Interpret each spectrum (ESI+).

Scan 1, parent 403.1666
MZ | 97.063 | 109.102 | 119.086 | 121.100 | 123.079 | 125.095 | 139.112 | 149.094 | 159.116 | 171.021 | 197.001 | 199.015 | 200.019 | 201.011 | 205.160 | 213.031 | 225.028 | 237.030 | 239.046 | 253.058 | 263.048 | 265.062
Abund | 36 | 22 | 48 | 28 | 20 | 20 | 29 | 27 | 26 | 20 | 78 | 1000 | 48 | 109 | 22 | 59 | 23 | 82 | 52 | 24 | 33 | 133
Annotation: Fragment formulas: 265.062 C14H14ClO3+, 199.015 C9H8ClO3+. The ion is C23H28ClO4+. Eluted at 5.1 min.

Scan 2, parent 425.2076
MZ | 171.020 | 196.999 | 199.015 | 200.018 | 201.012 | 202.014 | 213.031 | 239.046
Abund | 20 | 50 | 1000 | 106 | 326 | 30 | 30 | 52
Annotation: Fragments: 239.046 C12H12ClO3+, 199.015 C9H8ClO3+. C23H34ClO5+; most likely C23H33ClO5 as [M+H]+. No structure assigned. Eluted at 5.0 min.
Ranked candidates for C23H33ClO5 [M+H]+: Chlorocylindrocarpol, CC(=CCc1c(O)c(Cl)c(C)c(C=O)c1O)CCC=C(C)CCC(O)C(C)(C)O 23%; something else 77%

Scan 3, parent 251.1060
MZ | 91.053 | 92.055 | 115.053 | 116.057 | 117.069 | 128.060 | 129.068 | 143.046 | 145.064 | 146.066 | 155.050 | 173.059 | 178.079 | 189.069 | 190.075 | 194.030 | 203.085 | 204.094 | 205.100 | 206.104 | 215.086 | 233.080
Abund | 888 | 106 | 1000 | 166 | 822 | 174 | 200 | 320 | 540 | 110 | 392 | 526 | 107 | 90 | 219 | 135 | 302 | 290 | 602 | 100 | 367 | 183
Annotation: Fragments: 205.100 C16H13+, 173.059 C11H9O2+, 145.064 C10H9O+, 117.069 C9H9+, 115.053 C9H7+, 91.053 C7H7+. C17H15O2+; most likely C17H14O2 as [M+H]+. No structure assigned. Eluted at 4.6 min.
Ranked candidates for C17H14O2 [M+H]+: Ralfuranone L, O=C1OCC(c2ccccc2)=C1Cc1ccccc1 29%; gymnoascolide A, O=C1OCC(Cc2ccccc2)=C1c1ccccc1 9%; 4-benzyl-2-phenyl-2H-furan-5-one, O=C1OC(c2ccccc2)C=C1Cc1ccccc1 4%; something else 58%

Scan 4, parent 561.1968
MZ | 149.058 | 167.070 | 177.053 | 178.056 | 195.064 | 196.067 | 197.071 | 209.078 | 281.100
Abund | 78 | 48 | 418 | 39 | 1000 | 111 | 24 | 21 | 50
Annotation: Fragment formulas: 195.064 C10H11O4+, 177.053 C10H9O3+, 149.058 C9H9O2+. The ion is C28H33O12+. Eluted at 3.8 min.

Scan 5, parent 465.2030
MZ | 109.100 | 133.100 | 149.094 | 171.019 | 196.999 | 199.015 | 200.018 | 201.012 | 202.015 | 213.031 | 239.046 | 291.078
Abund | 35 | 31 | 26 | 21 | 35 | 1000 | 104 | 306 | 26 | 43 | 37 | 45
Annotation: Peaks explained: 213.031 C10H10ClO3+, 199.015 C9H8ClO3+. The ion is C25H34ClO6+. Eluted at 5.3 min.
Ranked candidates for C25H33ClO6 [M+H]+: CC(=O)OC(CC1(C)C(C)CCC(=O)C1C)C(C)=CCc1c(O)c(Cl)c(C)c(C=O)c1O 13%; something else 87%

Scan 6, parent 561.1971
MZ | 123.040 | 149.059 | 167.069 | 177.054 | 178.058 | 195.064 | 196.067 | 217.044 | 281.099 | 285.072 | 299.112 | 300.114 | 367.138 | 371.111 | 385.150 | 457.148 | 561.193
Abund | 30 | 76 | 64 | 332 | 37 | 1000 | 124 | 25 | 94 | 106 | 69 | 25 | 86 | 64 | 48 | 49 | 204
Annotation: Peaks explained: 281.099 C14H17O6+, 195.064 C10H11O4+, 177.054 C10H9O3+. The ion is C28H33O12+. Eluted at 4.6 min.

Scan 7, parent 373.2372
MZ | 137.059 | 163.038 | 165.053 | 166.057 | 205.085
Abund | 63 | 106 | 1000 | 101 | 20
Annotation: Fragment formulas: 205.085 C12H13O3+, 165.053 C9H9O3+, 163.038 C9H7O3+, 137.059 C8H9O2+. Putatively LL-Z1272.Episilon (C23H32O4, [M+H]+): CC(=CCc1c(O)cc(C)c(C=O)c1O)CCC1(C)C(C)CCC(=O)C1C. Eluted at 5.2 min.

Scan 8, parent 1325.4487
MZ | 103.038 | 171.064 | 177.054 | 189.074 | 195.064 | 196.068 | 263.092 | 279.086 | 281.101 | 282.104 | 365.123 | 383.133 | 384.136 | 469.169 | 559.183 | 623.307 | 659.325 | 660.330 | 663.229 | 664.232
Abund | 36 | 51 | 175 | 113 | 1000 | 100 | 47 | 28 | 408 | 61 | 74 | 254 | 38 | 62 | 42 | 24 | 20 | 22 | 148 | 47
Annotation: C64H77O30+; most likely C32H38O15 as [2M+H]+. No structure assigned. This ion alone may not settle the call. Eluted at 4.3 min.

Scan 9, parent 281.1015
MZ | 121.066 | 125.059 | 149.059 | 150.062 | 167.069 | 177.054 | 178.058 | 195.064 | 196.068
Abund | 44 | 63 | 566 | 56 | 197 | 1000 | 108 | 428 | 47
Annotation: Fragment formulas: 195.064 C10H11O4+, 177.054 C10H9O3+, 149.059 C9H9O2+. C14H17O6+; most likely C14H16O6 as [M+H]+. No structure assigned. Eluted at 3.1 min.
Ranked candidates for C14H16O6 [M+H]+: Talarodioxadione, CC1Cc2cc(O)cc(O)c2C(=O)OC(C)CC(=O)O1 32%; C=C(C)C(=O)OC12CC3CC(C1)OC(=O)C(C2)C(=O)O3 4%; something else 64%

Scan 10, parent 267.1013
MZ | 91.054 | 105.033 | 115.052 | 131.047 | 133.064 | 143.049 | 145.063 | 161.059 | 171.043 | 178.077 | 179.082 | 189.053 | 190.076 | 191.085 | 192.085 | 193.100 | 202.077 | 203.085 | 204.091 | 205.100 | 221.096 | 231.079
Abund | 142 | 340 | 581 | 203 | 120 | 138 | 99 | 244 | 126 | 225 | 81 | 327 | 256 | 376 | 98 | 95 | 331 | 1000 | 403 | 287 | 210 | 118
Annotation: Peaks explained: 203.085 C16H11+, 191.085 C15H11+, 105.033 C7H5O+. The ion is C17H15O3+. Eluted at 4.0 min.

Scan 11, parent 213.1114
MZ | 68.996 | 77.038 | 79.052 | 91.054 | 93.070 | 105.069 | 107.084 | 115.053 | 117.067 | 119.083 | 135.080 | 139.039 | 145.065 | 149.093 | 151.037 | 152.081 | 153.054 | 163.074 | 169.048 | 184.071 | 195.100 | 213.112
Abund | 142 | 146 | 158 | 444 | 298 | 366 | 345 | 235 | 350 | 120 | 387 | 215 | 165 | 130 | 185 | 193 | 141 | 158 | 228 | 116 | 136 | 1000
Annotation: Fragment formulas: 169.048 C8H9O4+, 135.080 C9H11O+, 115.053 C9H7+, 105.069 C8H9+, 93.070 C7H9+, 91.054 C7H7+. C11H17O4+; most likely C11H16O4 as [M+H]+. No structure assigned. Eluted at 3.0 min.
Ranked candidates for C11H16O4 [M+H]+: 6-(s-butyl)-5-(hydroxymethyl)-4-methoxy-2h-pyran-2-one, CCC(C)c1oc(=O)cc(OC)c1CO 28%; 5-(1-hydroxybutyl)-4-methoxy-6-methyl-2H-pyran-2-one, CCCC(O)c1c(OC)cc(=O)oc1C 4%; something else 68%

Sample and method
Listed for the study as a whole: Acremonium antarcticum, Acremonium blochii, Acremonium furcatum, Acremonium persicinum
Instrument: impact HD
Preparation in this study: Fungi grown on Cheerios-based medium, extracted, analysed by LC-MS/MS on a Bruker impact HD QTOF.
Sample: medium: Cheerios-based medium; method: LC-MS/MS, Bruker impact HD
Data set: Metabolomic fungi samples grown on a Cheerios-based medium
Keywords: Metabolomic, fungi, Microbes, Cheerios
